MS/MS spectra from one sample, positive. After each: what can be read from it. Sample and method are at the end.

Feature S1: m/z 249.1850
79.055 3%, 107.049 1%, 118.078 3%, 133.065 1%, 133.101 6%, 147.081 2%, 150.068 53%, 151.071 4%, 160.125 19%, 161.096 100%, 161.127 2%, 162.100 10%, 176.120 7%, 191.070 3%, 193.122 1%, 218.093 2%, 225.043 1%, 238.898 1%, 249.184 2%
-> The ion is C16H25O2+. (p = 0.96). Observed at 5.3 min.
Peaks: m/z 249.184 C16H25O2+ (precursor) | m/z 161.096 C11H13O+ (loss of C5H12O) | m/z 160.125 C12H16+• | m/z 150.068 C9H10O2+• | m/z 133.101 C10H13+

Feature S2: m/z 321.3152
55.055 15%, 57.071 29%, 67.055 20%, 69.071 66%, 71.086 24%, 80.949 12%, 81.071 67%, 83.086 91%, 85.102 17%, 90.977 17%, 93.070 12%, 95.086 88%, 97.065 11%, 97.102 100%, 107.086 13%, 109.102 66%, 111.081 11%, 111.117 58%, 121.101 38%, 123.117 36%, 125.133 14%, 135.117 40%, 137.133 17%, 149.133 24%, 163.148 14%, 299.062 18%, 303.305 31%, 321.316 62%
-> The ion is C22H41O+. (p = 1.00). Observed at 5.3 min.
Peaks: m/z 321.316 C22H41O+ (precursor) | m/z 303.305 C22H39+ (loss of H2O) | m/z 163.148 C12H19+ | m/z 149.133 C11H17+ | m/z 137.133 C10H17+ | m/z 135.117 C10H15+ | m/z 125.133 C9H17+ | m/z 121.101 C9H13+ | m/z 111.117 C8H15+ | m/z 111.081 C7H11O+ | m/z 109.102 C8H13+ | m/z 107.086 C8H11+ | m/z 97.102 C7H13+ | m/z 97.065 C6H9O+ | m/z 95.086 C7H11+ | m/z 93.070 C7H9+ | m/z 85.102 C6H13+ | m/z 83.086 C6H11+ | m/z 81.071 C6H9+ | m/z 71.086 C5H11+ | m/z 69.071 C5H9+ | m/z 67.055 C5H7+ | m/z 57.071 C4H9+ | m/z 55.055 C4H7+

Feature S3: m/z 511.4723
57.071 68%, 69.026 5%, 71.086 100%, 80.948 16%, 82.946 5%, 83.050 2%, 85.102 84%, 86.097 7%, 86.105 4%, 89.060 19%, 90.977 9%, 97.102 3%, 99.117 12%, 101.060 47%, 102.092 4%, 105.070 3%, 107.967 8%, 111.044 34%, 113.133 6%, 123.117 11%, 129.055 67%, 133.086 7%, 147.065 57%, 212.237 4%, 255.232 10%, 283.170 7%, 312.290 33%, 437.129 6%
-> The ion is C32H63O4+. Likely class: Fatty Acyls. (p = 0.98). Observed at 5.2 min.
Peaks: m/z 255.232 C16H31O2+ | m/z 147.065 C6H11O4+ | m/z 129.055 C6H9O3+ | m/z 113.133 C8H17+ | m/z 111.044 C6H7O2+ | m/z 101.060 C5H9O2+ | m/z 99.117 C7H15+ | m/z 85.102 C6H13+ | m/z 71.086 C5H11+ | m/z 57.071 C4H9+

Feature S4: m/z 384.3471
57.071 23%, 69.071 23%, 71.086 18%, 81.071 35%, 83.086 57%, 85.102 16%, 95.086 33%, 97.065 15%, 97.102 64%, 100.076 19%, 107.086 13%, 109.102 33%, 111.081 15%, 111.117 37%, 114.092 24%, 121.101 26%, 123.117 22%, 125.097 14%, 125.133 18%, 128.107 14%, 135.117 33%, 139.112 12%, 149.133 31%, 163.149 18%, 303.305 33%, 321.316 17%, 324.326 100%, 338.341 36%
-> The ion is C23H46NO3+. (p = 0.99). Observed at 5.2 min.
Peaks: m/z 338.341 C22H44NO+ (loss of CH2O2) | m/z 324.326 C21H42NO+ (loss of C2H4O2) | m/z 321.316 C22H41O+ (loss of CH5NO2) | m/z 303.305 C22H39+ (loss of CH7NO3) | m/z 163.149 C12H19+ | m/z 149.133 C11H17+ | m/z 139.112 C9H15O+ | m/z 135.117 C10H15+ | m/z 128.107 C7H14NO+ | m/z 125.133 C9H17+ | m/z 125.097 C8H13O+ | m/z 121.101 C9H13+ | m/z 114.092 C6H12NO+ | m/z 111.117 C8H15+ | m/z 111.081 C7H11O+ | m/z 109.102 C8H13+ | m/z 107.086 C8H11+ | m/z 100.076 C5H10NO+ | m/z 97.102 C7H13+ | m/z 97.065 C6H9O+ | m/z 95.086 C7H11+ | m/z 85.102 C6H13+ | m/z 83.086 C6H11+ | m/z 81.071 C6H9+ | m/z 71.086 C5H11+ | m/z 69.071 C5H9+ | m/z 57.071 C4H9+

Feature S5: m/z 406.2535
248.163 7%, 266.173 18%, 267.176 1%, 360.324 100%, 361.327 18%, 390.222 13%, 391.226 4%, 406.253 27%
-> Unknown. Observed at 5.3 min.

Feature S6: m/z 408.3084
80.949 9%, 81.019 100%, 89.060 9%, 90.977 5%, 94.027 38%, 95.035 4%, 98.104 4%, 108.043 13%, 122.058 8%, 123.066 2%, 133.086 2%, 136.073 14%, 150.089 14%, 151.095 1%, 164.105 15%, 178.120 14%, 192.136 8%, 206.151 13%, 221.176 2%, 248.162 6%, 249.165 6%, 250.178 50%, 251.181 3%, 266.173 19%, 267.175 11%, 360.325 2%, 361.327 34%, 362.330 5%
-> No annotation. Observed at 5.2 min.

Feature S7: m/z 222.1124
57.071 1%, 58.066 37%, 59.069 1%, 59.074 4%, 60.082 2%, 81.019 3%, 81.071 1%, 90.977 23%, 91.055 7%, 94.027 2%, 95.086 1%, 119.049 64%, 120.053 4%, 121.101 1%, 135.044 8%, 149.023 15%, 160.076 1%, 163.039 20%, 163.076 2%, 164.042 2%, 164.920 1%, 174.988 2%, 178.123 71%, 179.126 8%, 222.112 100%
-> The ion is C12H16NO3+. (p = 1.00). Observed at 5.2 min.
Structure candidates for C12H16NO3 [M]+, most likely first: C[N+](C)(C)CC(=O)c1ccc(C(=O)O)cc1 (in silico) 0.09 | C[N+](C)(C)C(C(=O)O)C(=O)c1ccccc1 (in silico) 0.07 | none of these 0.84
Peaks: m/z 222.112 C12H16NO3+ (precursor) | m/z 178.123 C11H16NO+ (loss of CO2) | m/z 163.039 C9H7O3+ (loss of C3H9N) | m/z 149.023 C8H5O3+ (loss of C4H11N) | m/z 135.044 C8H7O2+ (loss of C4H9NO) | m/z 119.049 C8H7O+ | m/z 91.055 C7H7+ | m/z 58.066 C3H8N+

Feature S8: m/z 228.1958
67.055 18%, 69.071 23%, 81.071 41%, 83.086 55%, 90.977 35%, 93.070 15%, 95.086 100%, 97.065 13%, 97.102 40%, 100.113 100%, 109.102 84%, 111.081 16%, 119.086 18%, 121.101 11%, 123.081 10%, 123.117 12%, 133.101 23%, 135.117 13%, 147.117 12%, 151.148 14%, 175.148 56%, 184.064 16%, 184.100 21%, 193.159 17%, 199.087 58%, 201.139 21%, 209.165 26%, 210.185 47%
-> The ion is C13H26NO2+. (p = 1.00). Observed at 5.3 min.
Peaks: m/z 210.185 C13H24NO+ (loss of H2O) | m/z 193.159 C13H21O+ (loss of H2O + NH3) | m/z 175.148 C13H19+ (loss of 2 H2O + NH3) | m/z 151.148 C11H19+ (loss of C2H7NO2) | m/z 147.117 C11H15+ (loss of C2H11NO2) | m/z 135.117 C10H15+ (loss of C3H11NO2) | m/z 133.101 C10H13+ (loss of C3H13NO2) | m/z 123.081 C8H11O+ | m/z 121.101 C9H13+ | m/z 119.086 C9H11+ | m/z 111.081 C7H11O+ | m/z 109.102 C8H13+ | m/z 97.102 C7H13+ | m/z 97.065 C6H9O+ | m/z 95.086 C7H11+ | m/z 93.070 C7H9+ | m/z 83.086 C6H11+ | m/z 81.071 C6H9+ | m/z 69.071 C5H9+ | m/z 67.055 C5H7+

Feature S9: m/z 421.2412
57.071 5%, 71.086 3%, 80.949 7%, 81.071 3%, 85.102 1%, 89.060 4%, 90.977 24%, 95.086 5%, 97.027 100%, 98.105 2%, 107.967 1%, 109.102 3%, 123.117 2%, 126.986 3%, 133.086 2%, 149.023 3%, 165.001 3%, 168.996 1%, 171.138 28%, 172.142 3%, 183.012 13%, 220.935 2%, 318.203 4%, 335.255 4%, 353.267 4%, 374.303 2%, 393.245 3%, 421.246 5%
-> No annotation. Observed at 5.4 min.

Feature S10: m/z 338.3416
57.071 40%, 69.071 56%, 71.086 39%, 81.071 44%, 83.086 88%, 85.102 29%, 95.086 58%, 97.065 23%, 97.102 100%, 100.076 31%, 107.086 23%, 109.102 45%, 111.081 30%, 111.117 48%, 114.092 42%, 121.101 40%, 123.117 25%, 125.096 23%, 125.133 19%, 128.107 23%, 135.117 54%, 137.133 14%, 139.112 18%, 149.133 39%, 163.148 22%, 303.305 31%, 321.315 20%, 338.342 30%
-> The ion is C22H44NO+. (p = 1.00). Observed at 5.3 min.
Peaks: m/z 338.342 C22H44NO+ (precursor) | m/z 303.305 C22H39+ (loss of H2O + NH3) | m/z 163.148 C12H19+ | m/z 149.133 C11H17+ | m/z 139.112 C9H15O+ | m/z 137.133 C10H17+ | m/z 135.117 C10H15+ | m/z 128.107 C7H14NO+ | m/z 125.133 C9H17+ | m/z 125.096 C8H13O+ | m/z 121.101 C9H13+ | m/z 114.092 C6H12NO+ | m/z 111.117 C8H15+ | m/z 111.081 C7H11O+ | m/z 109.102 C8H13+ | m/z 107.086 C8H11+ | m/z 100.076 C5H10NO+ | m/z 97.102 C7H13+ | m/z 97.065 C6H9O+ | m/z 95.086 C7H11+ | m/z 85.102 C6H13+ | m/z 83.086 C6H11+ | m/z 81.071 C6H9+ | m/z 71.086 C5H11+ | m/z 69.071 C5H9+ | m/z 57.071 C4H9+

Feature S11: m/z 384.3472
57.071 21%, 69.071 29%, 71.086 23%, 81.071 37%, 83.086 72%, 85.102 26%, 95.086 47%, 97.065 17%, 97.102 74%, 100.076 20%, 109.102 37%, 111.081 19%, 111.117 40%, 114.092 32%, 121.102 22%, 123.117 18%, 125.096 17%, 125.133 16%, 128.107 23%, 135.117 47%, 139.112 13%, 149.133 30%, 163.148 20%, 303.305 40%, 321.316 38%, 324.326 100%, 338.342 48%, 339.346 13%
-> The ion is C23H46NO3+. (p = 0.99). Observed at 5.4 min.
Peaks: m/z 338.342 C22H44NO+ (loss of CH2O2) | m/z 324.326 C21H42NO+ (loss of C2H4O2) | m/z 321.316 C22H41O+ (loss of CH5NO2) | m/z 303.305 C22H39+ (loss of CH7NO3) | m/z 163.148 C12H19+ | m/z 149.133 C11H17+ | m/z 139.112 C9H15O+ | m/z 135.117 C10H15+ | m/z 128.107 C7H14NO+ | m/z 125.133 C9H17+ | m/z 125.096 C8H13O+ | m/z 121.102 C9H13+ | m/z 114.092 C6H12NO+ | m/z 111.117 C8H15+ | m/z 111.081 C7H11O+ | m/z 109.102 C8H13+ | m/z 100.076 C5H10NO+ | m/z 97.102 C7H13+ | m/z 97.065 C6H9O+ | m/z 95.086 C7H11+ | m/z 85.102 C6H13+ | m/z 83.086 C6H11+ | m/z 81.071 C6H9+ | m/z 71.086 C5H11+ | m/z 69.071 C5H9+ | m/z 57.071 C4H9+

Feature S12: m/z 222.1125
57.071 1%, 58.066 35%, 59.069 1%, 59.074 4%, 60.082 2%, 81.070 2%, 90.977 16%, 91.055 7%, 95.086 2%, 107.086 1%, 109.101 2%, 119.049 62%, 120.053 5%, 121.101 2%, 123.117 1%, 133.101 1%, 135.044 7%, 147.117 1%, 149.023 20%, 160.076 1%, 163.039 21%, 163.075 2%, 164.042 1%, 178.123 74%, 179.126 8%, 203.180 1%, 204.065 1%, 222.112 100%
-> The ion is C12H16NO3+. (p = 1.00). Observed at 5.4 min.
Structure candidates for C12H16NO3 [M]+, most likely first: C[N+](C)(C)CC(=O)c1ccc(C(=O)O)cc1 (in silico) 0.09 | C[N+](C)(C)C(C(=O)O)C(=O)c1ccccc1 (in silico) 0.07 | none of these 0.84
Peaks: m/z 222.112 C12H16NO3+ (precursor) | m/z 178.123 C11H16NO+ (loss of CO2) | m/z 163.039 C9H7O3+ (loss of C3H9N) | m/z 149.023 C8H5O3+ (loss of C4H11N) | m/z 135.044 C8H7O2+ (loss of C4H9NO) | m/z 119.049 C8H7O+ | m/z 91.055 C7H7+ | m/z 58.066 C3H8N+

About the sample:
Source: Mus musculus
Acquired on: Q Exactive Plus
Material: cells
Treatment: imidacloprid
Strain: Neuro-2a
Project: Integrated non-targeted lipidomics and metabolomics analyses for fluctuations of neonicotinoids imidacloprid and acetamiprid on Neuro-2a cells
